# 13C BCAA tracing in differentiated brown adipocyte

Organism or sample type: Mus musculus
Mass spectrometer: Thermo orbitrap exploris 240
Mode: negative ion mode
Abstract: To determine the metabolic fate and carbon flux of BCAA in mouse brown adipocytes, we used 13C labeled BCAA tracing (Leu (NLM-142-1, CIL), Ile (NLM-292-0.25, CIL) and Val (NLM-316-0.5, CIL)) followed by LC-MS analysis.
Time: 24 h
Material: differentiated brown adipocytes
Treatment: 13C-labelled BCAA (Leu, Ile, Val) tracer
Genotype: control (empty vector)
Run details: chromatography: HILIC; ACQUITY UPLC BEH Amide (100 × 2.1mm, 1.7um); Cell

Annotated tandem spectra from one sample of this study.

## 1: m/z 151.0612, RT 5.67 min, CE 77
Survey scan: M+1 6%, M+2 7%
52.9068=8,59.0139=100 (C2H3O2-),66.0101=9,79.9574=14,85.0020=6,104.0599=6,117.0216=8,123.0454=6,130.9491=6,141.1377=6
ID: Ion formula C5H11O5-; adduct and structure open. Estimated probability 1.00.

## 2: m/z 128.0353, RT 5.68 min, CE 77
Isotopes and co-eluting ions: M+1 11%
41.9986=1 (CNO-),82.0299=2 (C4H4NO-),84.0454=1 (C4H6NO-),100.0404=1 (C4H6NO2-),128.0354=100 (C5H6NO3- (precursor))
ID: Ion formula C5H6NO3-; adduct and structure open. Estimated probability 1.00.

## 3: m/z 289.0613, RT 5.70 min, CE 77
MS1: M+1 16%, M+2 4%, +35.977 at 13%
74.0248=21 (C2H4NO2-),97.0407=14 (C4H5N2O-),99.0563=21 (C4H7N2O-),113.0357=100 (C4H5N2O2-),123.0565=16 (C6H7N2O-),137.0722=22 (C7H9N2O-),143.0465=15 (C5H7N2O3-),149.0355=18 (C7H5N2O2-),150.0424=10,153.0670=27 (C7H9N2O2-),162.0673=19 (C8H8N3O-),180.0779=72 (C8H10N3O2-),214.0292=14 (C7H8N3O3S-),224.0676=38 (C9H10N3O4-)
ID: Likely formula C9H14N4O5S ([M-H]-, ion C9H13N4O5S-). Estimated probability 0.99.

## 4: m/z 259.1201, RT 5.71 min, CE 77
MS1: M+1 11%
108.0568=100 (C5H6N3-),110.0724=8 (C5H8N3-),138.0561=15 (C7H8NO2-),259.1203=11 (C13H15N4O2- (precursor))
ID: Likely formula C13H16N4O2 ([M-H]-, ion C13H15N4O2-). Estimated probability 0.84.

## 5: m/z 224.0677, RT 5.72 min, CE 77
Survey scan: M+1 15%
58.0298=6 (C2H4NO-),74.0247=18 (C2H4NO2-),97.0408=22 (C4H5N2O-),98.0249=7 (C4H4NO2-),99.0564=34 (C4H7N2O-),113.0357=100 (C4H5N2O2-),124.0078=6,137.0721=28 (C7H9N2O-),143.0460=14 (C5H7N2O3-),149.0354=11 (C7H5N2O2-),153.0670=26 (C7H9N2O2-),162.0673=15 (C8H8N3O-),180.0779=32 (C8H10N3O2-),224.0679=6 (C9H10N3O4- (precursor))
ID: Ion formula C9H10N3O4-; adduct and structure open. Estimated probability 1.00.

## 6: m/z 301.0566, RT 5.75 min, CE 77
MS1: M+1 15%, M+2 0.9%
59.0139=52 (C2H3O2-),61.9883=57,71.0139=54 (C3H3O2-),75.0088=20 (C2H3O3-),85.0295=76 (C4H5O2-),87.0087=23 (C3H3O3-),89.0244=14 (C3H5O3-),95.0138=21 (C5H3O2-),97.0295=22 (C5H5O2-),99.0087=33 (C4H3O3-),113.0245=87 (C5H5O3-),117.0194=17 (C4H5O4-),125.0245=100 (C6H5O3-),129.0196=12 (C5H5O4-)
ID: Ion formula C12H13O9-; adduct and structure open. Class: Organooxygen compounds. Estimated probability 1.00.

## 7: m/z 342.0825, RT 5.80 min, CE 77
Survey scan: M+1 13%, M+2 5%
59.0139=10 (C2H3O2-),61.9884=5,71.0138=10 (C3H3O2-),75.0087=6 (C2H3O3-),85.0295=20 (C4H5O2-),95.0138=5 (C5H3O2-),99.0087=9 (C4H3O3-),108.0454=9 (C6H6NO-),113.0245=38 (C5H5O3-),136.0404=8 (C7H6NO2-),138.0561=42 (C7H8NO2-),166.0509=100 (C8H8NO3-),175.0245=6 (C6H7O6-),342.0825=7 (C14H16NO9- (precursor))
ID: Likely formula C14H17NO9 ([M-H]-, ion C14H16NO9-). Estimated probability 0.94.

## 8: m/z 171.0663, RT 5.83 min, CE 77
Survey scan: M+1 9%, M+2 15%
47.0651=6,70.8862=6,78.9590=8,81.1115=5,89.0247=9 (C3H5O3-),105.1424=6,120.0735=5,127.0765=100 (C7H11O2-),171.0665=18 (C8H11O4- (precursor))
ID: Likely formula C8H12O4 ([M-H]-, ion C8H11O4-). Estimated probability 0.99.
Candidates for C8H12O4 [M-H]-, with the chance of each: 21% 1,4-Cyclohexanedicarboxylic acid, O=C(O)C1CCC(C(=O)O)CC1; 79% not listed

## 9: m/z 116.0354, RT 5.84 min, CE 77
41.9985=56 (CNO-),72.0455=64 (C3H6NO-),73.0295=20 (C3H5O2-),98.0247=100 (C4H4NO2-),99.0088=9 (C4H3O3-),99.9259=8,116.0354=55 (C4H6NO3- (precursor))
ID: Ion formula C4H6NO3-; adduct and structure open. Estimated probability 1.00.

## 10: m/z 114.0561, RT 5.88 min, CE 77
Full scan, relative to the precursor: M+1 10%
41.9985=1 (CNO-),66.0349=1 (C4H4N-),68.9958=1,69.9991=1,71.0139=1 (C3H3O2-),86.0247=1 (C3H4NO2-),114.0561=100 (C5H8NO2- (precursor))
ID: Best structure, with high confidence: Proline, O=C(O)C1CCCN1 (C5H9NO2, [M-H]-). Class: Carboxylic acids and derivatives. Estimated probability 0.97.
Candidates for C5H9NO2 [M-H]-, with the chance of each: 97% Proline, O=C(O)C1CCCN1; 3% not listed

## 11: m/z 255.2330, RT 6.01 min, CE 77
59.0139=100 (C2H3O2-),156.9910=5,255.2331=39 (C16H31O2- (precursor))
ID: Likely formula C16H32O2 ([M-H]-, ion C16H31O2-). Estimated probability 0.94.
Candidates for C16H32O2 [M-H]-, with the chance of each: 30% Palmitic acid, CCCCCCCCCCCCCCCC(=O)O; 7% Tetradecyl acetate, CCCCCCCCCCCCCCOC(C)=O; 63% not listed

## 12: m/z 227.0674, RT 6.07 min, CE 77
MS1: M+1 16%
58.0299=39 (C2H4NO-),78.9591=66,96.0456=29 (C5H6NO-),97.0407=44 (C4H5N2O-),99.0564=100 (C4H7N2O-),112.0405=47 (C5H6NO2-),112.0770=28 (C6H10NO-),113.0360=34 (C4H5N2O2-),140.0718=50 (C7H10NO2-),152.9959=27,155.0827=67 (C7H11N2O2-),165.0669=69 (C8H9N2O2-),183.0774=93 (C8H11N2O3-),227.0673=96 (C9H11N2O5- (precursor))
ID: Likely formula C9H12N2O5 ([M-H]-, ion C9H11N2O5-). Class: Carboxylic acids and derivatives. Estimated probability 0.96.

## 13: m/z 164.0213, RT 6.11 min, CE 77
41.9985=39 (CNO-),69.0094=14 (C2HN2O-),96.0203=15 (C3H2N3O-),97.0043=5 (C3HN2O2-),124.0153=100 (C4H2N3O2-)
ID: Ion formula C5H2N5O2-; adduct and structure open. This ion alone may not settle the call. Estimated probability 0.98.

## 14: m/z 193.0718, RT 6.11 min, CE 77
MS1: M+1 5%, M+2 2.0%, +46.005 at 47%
44.9982=18 (CHO2-),59.0139=58 (C2H3O2-),71.0140=22 (C3H3O2-),89.0244=31 (C3H5O3-),91.0401=100 (C3H7O3-),101.0245=60 (C4H5O3-),115.9433=11,151.0258=14 (C4H7O6-),167.9760=11
ID: Ion formula C7H13O6-; adduct and structure open. Estimated probability 1.00.

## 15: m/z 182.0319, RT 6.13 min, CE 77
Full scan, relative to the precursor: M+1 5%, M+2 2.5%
41.9985=86 (CNO-),59.9599=7,62.0062=7,69.0059=7,69.0095=36 (C2HN2O-),96.0203=93 (C3H2N3O-),99.8503=7,111.0313=9,112.0153=9 (C3H2N3O2-),133.9390=7,139.0262=100 (C4H3N4O2-),166.8552=7,168.9736=7,182.0318=8 (C5H4N5O3- (precursor))
ID: Ion formula C5H4N5O3-; adduct and structure open. Estimated probability 1.00.

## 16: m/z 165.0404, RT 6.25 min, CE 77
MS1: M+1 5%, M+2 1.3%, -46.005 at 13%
44.9982=6 (CHO2-),59.0138=14 (C2H3O2-),71.0139=5 (C3H3O2-),72.9931=11 (C2HO3-),75.0088=100 (C2H3O3-),121.0295=4,123.0314=4,129.0194=14 (C5H5O4-),147.0299=14 (C5H7O5-),165.0405=72 (C5H9O6- (precursor))
ID: Ion formula C5H9O6-; adduct and structure open. Estimated probability 1.00.

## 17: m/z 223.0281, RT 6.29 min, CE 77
59.0138=90 (C2H3O2-),80.9652=100 (HO3S-),97.0659=74 (C6H9O-),141.0169=28,141.0558=34 (C7H9O3-),223.0283=11 (C7H11O6S- (precursor))
ID: Ion formula C7H11O6S-; adduct and structure open. Estimated probability 0.97.

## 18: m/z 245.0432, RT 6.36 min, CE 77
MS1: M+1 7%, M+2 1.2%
78.9591=100 (O3P-),152.9959=56 (C3H6O5P-),171.0064=29 (C3H8O6P-),245.0432=53 (C6H14O8P- (precursor))
ID: Ion formula C6H14O8P-; adduct and structure open. Estimated probability 1.00.

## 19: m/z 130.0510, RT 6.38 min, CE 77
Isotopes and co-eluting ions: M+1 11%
41.0145=4,71.0137=3 (C3H3O2-),73.0297=3 (C3H5O2-),84.0453=6 (C4H6NO-),86.0248=5 (C3H4NO2-),88.0404=64 (C3H6NO2-),128.0355=26,130.0511=100 (C5H8NO3- (precursor))
ID: Ion formula C5H8NO3-; adduct and structure open. Estimated probability 1.00.

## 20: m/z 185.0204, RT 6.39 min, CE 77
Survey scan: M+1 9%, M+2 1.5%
41.9986=29 (CNO-),50.0001=4,60.0092=6 (CH2NO2-),70.0299=7 (C3H4NO-),71.0139=80 (C3H3O2-),72.0092=5 (C2H2NO2-),114.0197=76 (C4H4NO3-),115.0037=100 (C4H3O4-),118.9926=7,120.8552=5,158.0096=64 (C5H4NO5-)
ID: Likely formula C6H6N2O5 ([M-H]-, ion C6H5N2O5-). Class: Carboxylic acids and derivatives. Estimated probability 0.99.
Candidates for C6H6N2O5 [M-H]-, with the chance of each: 20% N#CC(=O)NC(CC(=O)O)C(=O)O (in silico); 3% [C-]#[N+]C(=O)NC(CC(=O)O)C(=O)O (in silico); 77% not listed
